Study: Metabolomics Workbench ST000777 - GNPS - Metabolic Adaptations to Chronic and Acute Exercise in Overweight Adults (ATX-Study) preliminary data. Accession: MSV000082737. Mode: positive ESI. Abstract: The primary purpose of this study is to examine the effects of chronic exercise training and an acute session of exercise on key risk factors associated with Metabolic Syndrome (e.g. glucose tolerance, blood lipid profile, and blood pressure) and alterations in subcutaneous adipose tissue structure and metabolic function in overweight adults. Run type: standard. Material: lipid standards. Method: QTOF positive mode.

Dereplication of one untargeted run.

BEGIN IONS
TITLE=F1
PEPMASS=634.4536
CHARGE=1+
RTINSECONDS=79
71.090 5
88.113 23
89.071 6
102.129 35
127.149 7 C9H19+
133.089 14
147.080 13 C10H11O+
165.087 10
177.113 11 C8H17O4+
291.234 15 C19H31O2+
291.240 7
491.270 44
529.392 14
617.432 153 C33H61O10+ (loss of NH3)
634.452 999 C33H64NO10+ (precursor)
END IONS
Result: The ion is C33H64NO10+. Likely class: Phenol ethers. Estimated probability 1.00.

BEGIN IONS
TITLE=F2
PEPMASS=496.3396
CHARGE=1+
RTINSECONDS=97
100.114 19
104.108 36 C5H14NO+
125.003 47
184.076 149 C12H10NO+
331.982 9
332.939 9
375.938 45
391.997 37
419.263 19
478.337 56
479.400 10
496.339 999 C24H51NO7P+ (precursor)
END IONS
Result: The ion is C24H51NO7P+. Likely class: Glycerophospholipids. Estimated probability 0.98.

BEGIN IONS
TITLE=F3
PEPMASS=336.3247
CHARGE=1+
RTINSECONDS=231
67.056 11
69.073 13
83.084 15
88.114 23
95.086 25 C7H11+
97.102 16 C7H13+
121.100 18
135.114 8
240.230 15
254.249 23 C16H32NO+ (loss of C6H10)
301.289 59 C22H37+ (loss of H2O + NH3)
319.299 377 C22H39O+ (loss of NH3)
336.327 999 C22H42NO+ (precursor)
END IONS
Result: The ion is C22H42NO+. Estimated probability 0.99.

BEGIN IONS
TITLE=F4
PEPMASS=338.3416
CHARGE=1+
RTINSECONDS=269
55.056 12
57.073 15
69.072 21
71.087 11
81.071 15 C6H9+
83.087 20
95.087 13
97.101 20 C7H13+
111.080 11 C7H11O+
111.118 11 C8H15+
114.092 13 C6H12NO+
121.101 19 C9H13+
123.118 10 C9H15+
125.096 15 C8H13O+
128.107 13 C7H14NO+
135.116 26 C10H15+
149.132 25 C11H17+
163.149 14 C12H19+
177.165 10 C13H21+
198.185 11 C12H24NO+
212.202 11 C13H26NO+
226.220 13
254.248 16 C16H32NO+ (loss of C6H12)
282.276 10
296.292 9
303.303 104 C22H39+ (loss of H2O + NH3)
321.315 184 C22H41O+ (loss of NH3)
338.342 999 C22H44NO+ (precursor)
END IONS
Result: The ion is C22H44NO+. Likely class: Fatty Acyls. Estimated probability 1.00.

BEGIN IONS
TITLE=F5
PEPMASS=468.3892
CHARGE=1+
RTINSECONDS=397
89.061 48
102.130 51
133.086 242
177.119 67
283.177 960 C12H27O7+
451.376 214
468.391 999 C24H54NO7+ (precursor)
END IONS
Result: C24H54NO7+; most likely C24H50O7 as [M+NH4]+. No structure assigned. Likely class: Organooxygen compounds. Estimated probability 0.92.
Structure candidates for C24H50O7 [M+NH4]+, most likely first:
Hexaethylene glycol monododecyl ether, CCCCCCCCCCCCOCCOCCOCCOCCOCCOCCO 0.26
CCCCCCCCCCC(C)OCCOCCOCCOCCOCCOCCO (in silico) 0.04
CCCCCCCC(CCCC)OCCOCCOCCOCCOCCOCCO 0.03
something else 0.67

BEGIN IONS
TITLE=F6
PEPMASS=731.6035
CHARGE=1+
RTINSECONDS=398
184.073 233 C5H15NO4P+
369.348 13 C22H45N2O2+
479.189 59
731.608 999 C41H84N2O6P+ (precursor)
END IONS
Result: The ion is C41H84N2O6P+. Likely class: Sphingolipids. Estimated probability 0.97.

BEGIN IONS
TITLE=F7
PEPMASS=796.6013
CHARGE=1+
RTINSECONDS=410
406.257 54 C23H36NO5+
607.565 999 C39H75O4+
779.583 125 C42H84O10P+ (loss of NH3)
796.601 246 C42H87NO10P+ (precursor)
END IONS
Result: PG 36:0, C42H83O10P, [M+NH4]+; phosphatidylglycerol (or its isomer BMP) by its class-specific fragments. Only the total of carbons and double bonds is known.

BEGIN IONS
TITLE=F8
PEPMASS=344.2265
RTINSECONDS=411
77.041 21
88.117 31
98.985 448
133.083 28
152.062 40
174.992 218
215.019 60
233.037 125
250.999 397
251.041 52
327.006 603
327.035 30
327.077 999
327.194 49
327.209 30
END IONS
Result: No annotation.

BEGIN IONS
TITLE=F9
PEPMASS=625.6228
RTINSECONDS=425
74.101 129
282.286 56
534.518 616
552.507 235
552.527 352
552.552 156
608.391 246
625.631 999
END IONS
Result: Unassigned.

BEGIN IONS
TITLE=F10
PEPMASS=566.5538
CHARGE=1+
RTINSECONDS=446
252.272 53
264.270 557 C18H34N+
278.282 135
284.301 24
493.387 90
508.295 26
518.529 33
530.527 60 C36H68NO+ (loss of 2 H2O)
548.539 999 C36H70NO2+ (loss of H2O)
549.452 61
549.478 27
566.546 304 C36H72NO3+ (precursor)
END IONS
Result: C36H72NO3+; most likely C36H71NO3 as [M+H]+. No structure assigned. Likely class: Sphingolipids. Estimated probability 0.94.

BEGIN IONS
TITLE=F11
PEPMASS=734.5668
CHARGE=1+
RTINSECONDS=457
328.940 28
356.978 197
385.006 60
427.050 78
580.546 96
593.552 999 C38H73O4+
609.258 483
699.387 35
699.410 141
734.564 725 C40H81NO8P+ (precursor)
END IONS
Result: [M+H]+ of PE 35:0, C40H80NO8P (rule-based lipid annotation).

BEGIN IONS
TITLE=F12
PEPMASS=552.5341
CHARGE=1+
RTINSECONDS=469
264.270 775 C18H34N+
282.279 309 C18H36NO+
534.518 374
534.545 102
552.533 999 C35H70NO3+ (precursor)
END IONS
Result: C35H70NO3+; most likely C35H69NO3 as [M+H]+. No structure assigned. Likely class: Sphingolipids. Estimated probability 0.96.

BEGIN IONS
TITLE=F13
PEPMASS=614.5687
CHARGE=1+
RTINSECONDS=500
100.113 48 C6H14N+
281.015 43
295.030 31
313.273 67 C19H37O3+
327.290 812 C20H39O3+
341.302 66
532.330 27
563.347 20
579.373 47
579.534 999 C37H71O4+ (loss of H2O + NH3)
597.401 29
597.546 61 C37H73O5+ (loss of NH3)
614.573 443 C37H76NO5+ (precursor)
END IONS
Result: Head-group and chain ions give diacylglycerol: DG 17:0_17:0, C37H72O5, [M+NH4]+.

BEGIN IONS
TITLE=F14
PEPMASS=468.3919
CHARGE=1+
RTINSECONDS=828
88.112 36
133.084 54
283.175 326 C12H27O7+
451.363 107 C24H51O7+ (loss of NH3)
468.386 999 C24H54NO7+ (precursor)
END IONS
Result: C24H54NO7+; most likely C24H50O7 as [M+NH4]+. No structure assigned. Likely class: Organooxygen compounds. Estimated probability 0.94.
Structure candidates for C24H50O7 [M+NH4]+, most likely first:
Hexaethylene glycol monododecyl ether, CCCCCCCCCCCCOCCOCCOCCOCCOCCOCCO 0.18
CCCCCCCCCCC(C)OCCOCCOCCOCCOCCOCCO (in silico) 0.08
something else 0.74

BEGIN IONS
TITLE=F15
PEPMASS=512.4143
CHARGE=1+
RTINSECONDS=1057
88.112 29
89.061 23 C4H9O2+
102.126 17
133.085 30 C6H13O3+
177.109 10
327.200 240 C14H31O8+
430.233 69
495.382 66
512.415 999 C26H58NO8+ (precursor)
END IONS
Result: C26H58NO8+; most likely C26H54O8 as [M+NH4]+. No structure assigned. Likely class: Organooxygen compounds. Estimated probability 0.94.
Structure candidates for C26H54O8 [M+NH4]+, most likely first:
Dodecylheptaglycol, CCCCCCCCCCCCOCCOCCOCCOCCOCCOCCOCCO 0.13
CCCCCCCCCCC(C)OCCOCCOCCOCCOCCOCCOCCO (in silico) 0.07
CCCCCCCC(CCCC)OCCOCCOCCOCCOCCOCCOCCO 0.06
something else 0.74

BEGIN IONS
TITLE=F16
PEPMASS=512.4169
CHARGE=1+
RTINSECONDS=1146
57.072 10
102.125 9
133.084 42
133.097 16
177.107 36
221.139 14 C10H21O5+
327.202 329 C14H31O8+
392.067 36
495.389 203 C26H55O8+ (loss of NH3)
512.416 999 C26H58NO8+ (precursor)
END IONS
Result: C26H58NO8+; most likely C26H54O8 as [M+NH4]+. No structure assigned. Likely class: Organooxygen compounds. Estimated probability 0.95.
Structure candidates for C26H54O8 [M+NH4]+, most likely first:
Dodecylheptaglycol, CCCCCCCCCCCCOCCOCCOCCOCCOCCOCCOCCO 0.14
CCCCCCCCCCC(C)OCCOCCOCCOCCOCCOCCOCCO (in silico) 0.07
CCCCCCCC(CCCC)OCCOCCOCCOCCOCCOCCOCCO 0.06
something else 0.73
